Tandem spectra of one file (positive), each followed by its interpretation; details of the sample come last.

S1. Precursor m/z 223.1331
89.060 57
101.060 5 = C5H9O2+ loss of C8H10O
103.075 62 = C5H11O2+ loss of C8H8O
135.117 5 = C10H15+ loss of C3H4O3
145.101 6 = C11H13+ loss of C2H6O3
147.102 14 = C7H15O3+ loss of C6H4
149.024 6
159.117 4 = C12H15+ loss of CH2O2 + H2O
163.112 53 = C11H15O+ loss of C2H4O2
177.127 13 = C12H17O+ loss of CH2O2
187.112 5 = C13H15O+ loss of 2 H2O
205.103 4
205.120 21
223.132 100 = C13H19O3+ (precursor)
Call: Composition C13H19O3+; not identified further. Estimated probability 1.00. It comes off at 193 s.

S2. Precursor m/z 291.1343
187.088 6 = C11H11N2O+ loss of C4H8O3
213.105 4
231.114 39 = C13H15N2O2+ loss of C2H4O2
245.092 4 = C13H13N2O3+ loss of C2H6O
245.131 12
249.185 4
255.079 4
259.108 26 = C14H15N2O3+ loss of CH4O
263.140 4
273.087 8
273.124 41 = C15H17N2O3+ loss of H2O
273.161 4
274.108 5 = C15H16NO4+ loss of NH3
291.135 100 = C15H19N2O4+ (precursor)
Call: Composition C15H19N2O4+; not identified further. Estimated probability 0.98. It comes off at 193 s.

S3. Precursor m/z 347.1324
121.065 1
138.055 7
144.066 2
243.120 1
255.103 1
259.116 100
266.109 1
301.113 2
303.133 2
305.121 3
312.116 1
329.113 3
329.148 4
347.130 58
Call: No confident match or formula. It comes off at 193 s.

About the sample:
Source given for the study: environmental samples
MS platform: Q Exactive
Extract: solid phase extraction (PPL), methanol
Method: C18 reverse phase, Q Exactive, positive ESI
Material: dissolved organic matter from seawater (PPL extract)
Dataset: Lab ETNP 2017 and 2018
Tags: DOM, marine metabolomes
MassIVE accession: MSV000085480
